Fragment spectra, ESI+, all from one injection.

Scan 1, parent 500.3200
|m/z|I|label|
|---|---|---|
|104.0534|1||
|128.0706|1|C6H10NO2+|
|131.9924|1|C3H2NO5+|
|138.0521|1|C5H9NNaO2+|
|140.0681|2|C5H11NNaO2+|
|157.0472|2|C5H10NaO4+|
|159.9619|1||
|201.9464|1||
|210.0733|2|C8H13NNaO4+|
|228.0843|19|C8H15NNaO5+|
|295.2221|1||
|323.2534|2||
|366.2613|5|C19H37NNaO4+|
|368.2752|1||
|410.2866|12|C21H41NNaO5+|
|482.3037|1||
|500.3188|100|precursor|
Identity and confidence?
C24H47NNaO8+; most likely C24H47NO8 as [M+Na]+. No structure assigned. This ion alone may not settle the call. Confidence 0.91. Retention time: 260 s.

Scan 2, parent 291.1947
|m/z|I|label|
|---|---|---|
|79.0545|16|C6H7+|
|81.0700|28|C6H9+|
|93.0700|19|C7H9+|
|95.0858|14|C7H11+|
|97.1012|20|C7H13+|
|105.0699|24|C8H9+|
|107.0854|22|C8H11+|
|109.0648|39|C7H9O+|
|117.0698|23|C9H9+|
|119.0856|38|C9H11+|
|131.0854|24|C10H11+|
|135.0804|55|C9H11O+|
|143.0857|17|C11H11+|
|145.1012|31|C11H13+|
|147.0805|27|C10H11O+|
|149.0969|15|C10H13O+|
|157.1013|16|C12H13+|
|161.0966|21|C11H13O+|
|172.0969|21||
|217.1590|28|C15H21O+|
|273.1848|58|C18H25O2+|
|291.1949|100|precursor|
Best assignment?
The ion is C18H27O3+. Confidence 1.00. Retention time: 255 s.

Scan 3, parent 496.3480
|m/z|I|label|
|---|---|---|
|81.0336|9|C5H5O+|
|84.0445|15|C4H6NO+|
|86.0601|27|C4H8NO+|
|97.0284|18|C5H5O2+|
|126.0549|10|C6H8NO2+|
|138.0548|9|C7H8NO2+|
|168.0654|10|C8H10NO3+|
|170.0812|15|C8H12NO3+|
|186.0761|18|C8H12NO4+|
|188.0917|22|C8H14NO4+|
|204.0867|20|C8H14NO5+|
|206.1024|100|C8H16NO5+|
|316.2846|11|C18H38NO3+|
|322.2739|13||
|340.2852|12||
|358.2961|13|C20H40NO4+|
|412.3059|15|C23H42NO5+|
|424.3058|18|C24H42NO5+|
|442.3162|36|C24H44NO6+|
|460.3270|57|C24H46NO7+|
|478.3373|98|C24H48NO8+|
|496.3480|94|precursor|
Which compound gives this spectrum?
C24H50NO9+; most likely C24H49NO9 as [M+H]+. No structure assigned. Confidence 0.81. Retention time: 262 s.

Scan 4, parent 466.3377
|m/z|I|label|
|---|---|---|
|81.0338|5|C5H5O+|
|84.0444|21|C4H6NO+|
|86.0603|33|C4H8NO+|
|95.0854|5|C7H11+|
|98.0601|6|C5H8NO+|
|114.0549|6|C5H8NO2+|
|138.0555|5|C7H8NO2+|
|140.0704|25|C7H10NO2+|
|156.0657|33|C7H10NO3+|
|158.0810|15|C7H12NO3+|
|174.0763|20|C7H12NO4+|
|176.0918|48|C7H14NO4+|
|322.2733|15|C20H36NO2+|
|340.2863|14|C20H38NO3+|
|358.2946|20|C20H40NO4+|
|376.2860|7|C23H38NO3+|
|382.2962|5|C22H40NO4+|
|394.2955|36|C23H40NO4+|
|412.3044|40|C23H42NO5+|
|430.3164|80|C23H44NO6+|
|448.3267|100|C23H46NO7+|
|466.3368|34|precursor|
Best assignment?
C23H48NO8+; most likely C23H47NO8 as [M+H]+. No structure assigned. Confidence 0.97. Retention time: 263 s.

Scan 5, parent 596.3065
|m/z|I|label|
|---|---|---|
|81.0336|6|C5H5O+|
|85.0285|75|C4H5O2+|
|91.0390|6|C3H7O3+|
|97.0284|31|C5H5O2+|
|99.0440|8|C5H7O2+|
|101.0234|100|C4H5O3+|
|108.0442|4||
|109.0284|17|C6H5O2+|
|119.0339|43|C4H7O4+|
|127.0390|66|C6H7O3+|
|143.0336|1||
|145.0496|71|C6H9O4+|
|163.0602|4|C6H11O5+|
|173.0447|7|C7H9O5+|
|227.0553|6|C10H11O6+|
|245.0653|23|C10H13O7+|
|262.0917|2||
|263.0758|15|C10H15O8+|
|281.1903|1||
|299.2008|1||
|447.3458|8||
|448.3542|1||
What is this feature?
C30H46NO11+; most likely C30H42O11 as [M+NH4]+. No structure assigned. Confidence 0.96. Retention time: 261 s.

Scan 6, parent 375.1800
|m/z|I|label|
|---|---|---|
|79.0544|2||
|81.0337|5|C5H5O+|
|85.0099|1||
|86.0963|3||
|99.0342|1||
|105.0697|2||
|107.0493|7|C7H7O+|
|107.0849|1||
|109.0289|2||
|109.9510|1||
|116.0707|17||
|143.0856|7|C11H11+|
|157.1012|8|C12H13+|
|170.1084|2||
|171.0801|2||
|185.1328|10|C14H17+|
|213.1274|100|C15H17O+|
|231.1381|14|C15H19O2+|
|357.1699|18|C21H25O5+|
|375.1758|5||
Best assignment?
The ion is C21H27O6+. Confidence 0.99. Retention time: 254 s.

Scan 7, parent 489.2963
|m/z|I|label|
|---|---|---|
|97.1012|3|C7H13+|
|112.1117|2|C7H14N+|
|114.1279|3|C7H16N+|
|125.0964|3|C8H13O+|
|150.0552|37|C8H8NO2+|
|164.0703|2|C9H10NO2+|
|178.0502|10|C9H8NO3+|
|188.0702|2|C11H10NO2+|
|190.0859|4|C11H12NO2+|
|204.1012|8|C12H14NO2+|
|258.1496|3|C16H20NO2+|
|286.1429|3|C17H20NO3+|
|288.1611|2|C17H22NO3+|
|303.1695|4|C17H23N2O3+|
|346.1624|2||
|414.2648|4|C25H36NO4+|
|428.2792|2|C26H38NO4+|
|432.2711|5||
|444.2746|21|C26H38NO5+|
|461.3024|3|C26H41N2O5+|
|472.2710|14|C27H38NO6+|
|489.2959|100|precursor|
Identity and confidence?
The ion is C27H41N2O6+. Confidence 0.94. Retention time: 257 s.

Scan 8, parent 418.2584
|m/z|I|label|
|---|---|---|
|81.0699|6|C6H9+|
|95.0855|6|C7H11+|
|102.0549|10|C4H8NO2+|
|107.0855|7|C8H11+|
|109.1012|8|C8H13+|
|147.1167|8|C11H15+|
|161.0958|10|C11H13O+|
|183.1168|9|C14H15+|
|185.1324|12|C14H17+|
|197.1333|8|C15H17+|
|211.1488|7|C16H19+|
|221.1325|11|C17H17+|
|223.1478|10|C17H19+|
|239.1788|9|C18H23+|
|243.2106|23|C18H27+|
|253.1952|32|C19H25+|
|257.1893|11|C18H25O+|
|263.1793|27||
|271.2054|29|C19H27O+|
|281.1896|100|C20H25O+|
|299.2002|94|C20H27O2+|
|418.2582|52|precursor|
What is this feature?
The ion is C24H36NO5+. Confidence 0.93. Retention time: 261 s.

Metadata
Organism or sample type: Zea mays, Bacillus subtilis
Mass spectrometer: Q-Exactive
Study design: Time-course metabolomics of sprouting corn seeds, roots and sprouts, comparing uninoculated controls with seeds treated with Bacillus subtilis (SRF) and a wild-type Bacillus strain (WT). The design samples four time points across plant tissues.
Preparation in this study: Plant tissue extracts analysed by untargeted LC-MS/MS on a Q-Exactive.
Material: seed
Time: time point T3
Title: Corn Time Laps II
Tags: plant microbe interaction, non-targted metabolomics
